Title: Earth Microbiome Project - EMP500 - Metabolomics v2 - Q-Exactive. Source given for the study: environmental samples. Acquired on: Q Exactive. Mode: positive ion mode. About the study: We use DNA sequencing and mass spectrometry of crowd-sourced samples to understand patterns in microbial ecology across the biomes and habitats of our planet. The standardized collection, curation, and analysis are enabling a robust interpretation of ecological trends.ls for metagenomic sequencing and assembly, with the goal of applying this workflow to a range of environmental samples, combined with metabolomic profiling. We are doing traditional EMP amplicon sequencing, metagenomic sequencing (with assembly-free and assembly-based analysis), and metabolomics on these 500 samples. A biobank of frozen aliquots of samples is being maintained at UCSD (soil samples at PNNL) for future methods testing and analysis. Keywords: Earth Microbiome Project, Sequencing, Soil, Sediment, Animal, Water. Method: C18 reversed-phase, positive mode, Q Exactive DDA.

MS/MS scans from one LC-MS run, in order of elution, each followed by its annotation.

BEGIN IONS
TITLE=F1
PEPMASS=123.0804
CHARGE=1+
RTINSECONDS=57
53.0390 3 C4H5+ (loss of C4H6O)
55.0182 3 C3H3O+ (loss of C5H8)
55.0546 3 C4H7+ (loss of C4H4O)
55.9349 3
65.8917 2
67.0546 29 C5H7+ (loss of C3H4O)
69.0336 3 C4H5O+ (loss of C4H6)
72.9374 27
79.0544 12 C6H7+ (loss of C2H4O)
81.0336 6 C5H5O+ (loss of C3H6)
81.0701 20 C6H9+ (loss of C2H2O)
90.9477 15
93.0699 6 C7H9+ (loss of CH2O)
95.0492 12 C6H7O+ (loss of C2H4)
95.0856 39 C7H11+ (loss of CO)
96.0807 3
100.0244 3
105.0333 3
105.0700 3 C8H9+ (loss of H2O)
108.9581 3
113.9637 5
123.0804 100 C8H11O+ (precursor)
END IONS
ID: Ion formula C8H11O+; adduct and structure open. Confidence 1.00.

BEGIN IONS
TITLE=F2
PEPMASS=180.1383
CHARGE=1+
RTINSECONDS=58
121.0646 5 C8H9O+ (loss of C3H9N)
131.0243 3
134.0965 8 C9H12N+ (loss of C2H6O)
136.1123 14 C9H14N+ (loss of C2H4O)
162.0915 4
174.9849 5
180.1383 100 C11H18NO+ (precursor)
END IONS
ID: Ion formula C11H18NO+; adduct and structure open. Confidence 0.97.

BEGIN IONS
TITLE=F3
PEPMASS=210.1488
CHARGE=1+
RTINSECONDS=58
59.0679 3
70.0655 17 C4H8N+ (loss of C8H12O2)
109.0759 4
134.0966 6 C9H12N+ (loss of C3H8O2)
135.0801 18 C9H11O+ (loss of C3H9NO)
151.0389 9
175.1117 4 C12H15O+ (loss of H2O + NH3)
186.9648 3
192.1030 6
192.1376 7 C12H18NO+ (loss of H2O)
210.1487 100 C12H20NO2+ (precursor)
END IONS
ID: Ion formula C12H20NO2+; adduct and structure open. Confidence 0.99.

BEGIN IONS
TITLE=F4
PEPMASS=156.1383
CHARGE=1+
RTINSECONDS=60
69.0702 16 C5H9+ (loss of C4H9NO)
72.9374 11
86.0600 24 C4H8NO+ (loss of C5H10)
86.0966 46 C5H12N+ (loss of C4H6O)
88.0575 5
90.9472 6
97.0648 31 C6H9O+ (loss of C3H9N)
110.0711 8
112.1121 20 C7H14N+ (loss of C2H4O)
113.9637 15
114.9650 10
115.9642 10
128.1434 100 C8H18N+ (loss of CO)
131.9738 9
132.9578 6
138.0915 14
156.1385 37 C9H18NO+ (precursor)
END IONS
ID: Ion formula C9H18NO+; adduct and structure open. Confidence 0.99.
Structure candidates for C9H19NO2 [M+H-H2O]+, most likely first: 3-methyl-2-(propylamino)pentanoic acid, CCCNC(C(=O)O)C(C)CC: 0.17; something else: 0.83

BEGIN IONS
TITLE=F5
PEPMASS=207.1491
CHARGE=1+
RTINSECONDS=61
68.9783 2
72.0811 38 C4H10N+ (loss of C8H9NO)
89.0598 4
91.0543 17 C7H7+ (loss of C5H12N2O)
102.0026 2
119.0846 2
120.0808 17 C8H10N+ (loss of C4H9NO)
123.0411 2
136.0750 3
148.0764 3
149.0957 5 C10H13O+ (loss of C2H6N2)
161.0604 2
190.1225 100 C12H16NO+ (loss of NH3)
207.1500 29 C12H19N2O+ (precursor)
END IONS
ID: Likely formula C12H18N2O ([M+H]+, ion C12H19N2O+). Confidence 0.99.
Structure candidates for C12H18N2O [M+H]+, most likely first: N-(4-aminobutyl)-2-phenylacetamide, NCCCCNC(=O)Cc1ccccc1 (in silico): 0.22; something else: 0.78

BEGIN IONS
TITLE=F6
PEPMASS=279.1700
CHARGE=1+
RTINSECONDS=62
67.0546 11 C5H7+
70.0654 20 C4H8N+
71.9279 5
81.0703 14 C6H9+ (loss of C9H14N2O3)
84.0810 40 C5H10N+ (loss of C10H13NO3)
95.0856 14 C7H11+ (loss of C8H12N2O3)
96.8706 6
105.0334 100 C7H5O+ (loss of C8H18N2O2)
112.0869 11
113.0704 6 C5H9N2O+ (loss of C10H14O2)
122.0603 8 C7H8NO+ (loss of C8H15NO2)
149.0231 20 C8H5O3+ (loss of C7H18N2)
201.1029 10 C12H13N2O+ (loss of C3H10O2)
219.1127 7 C12H15N2O2+ (loss of C3H8O)
220.0969 26 C12H14NO3+ (loss of C3H9N)
227.1777 7
262.1182 17
279.1713 92 C15H23N2O3+ (precursor)
END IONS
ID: Best ion formula, uncertain: C15H23N2O3+. Confidence 0.74.

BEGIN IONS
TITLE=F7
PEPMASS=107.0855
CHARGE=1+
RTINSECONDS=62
65.0389 9 C5H5+ (loss of C3H6)
67.0545 6 C5H7+ (loss of C3H4)
71.9297 3
72.9373 2
78.9971 5
79.0544 70 C6H7+ (loss of C2H4)
88.9525 4
91.0542 100 C7H7+ (loss of CH4)
92.0620 3
95.0492 11
97.0077 48
105.0448 3
105.0699 50
107.0855 90 C8H11+ (precursor)
END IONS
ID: Ion formula C8H11+; adduct and structure open. Confidence 1.00.

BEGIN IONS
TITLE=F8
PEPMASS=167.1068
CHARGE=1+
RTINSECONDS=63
79.0546 15 C6H7+ (loss of C4H8O2)
81.0701 36 C6H9+ (loss of C4H6O2)
84.9599 56
91.0543 15 C7H7+ (loss of C3H8O2)
93.0700 17 C7H9+ (loss of C3H6O2)
97.0648 15 C6H9O+ (loss of C4H6O)
97.1012 15 C7H13+ (loss of C3H2O2)
102.9700 13
107.0494 11 C7H7O+ (loss of C3H8O)
107.0856 69 C8H11+ (loss of C2H4O2)
109.0648 100 C7H9O+ (loss of C3H6O)
121.0648 16 C8H9O+ (loss of C2H6O)
121.1012 21 C9H13+ (loss of CH2O2)
123.0804 13 C8H11O+ (loss of C2H4O)
125.0599 12 C7H9O2+ (loss of C3H6)
125.0961 54 C8H13O+ (loss of C2H2O)
131.0857 18 C10H11+ (loss of 2 H2O)
139.0753 11 C8H11O2+ (loss of C2H4)
149.0234 21
149.0596 39
149.0959 47 C10H13O+ (loss of H2O)
167.1065 79 C10H15O2+ (precursor)
END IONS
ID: Ion formula C10H15O2+; adduct and structure open. Confidence 1.00.
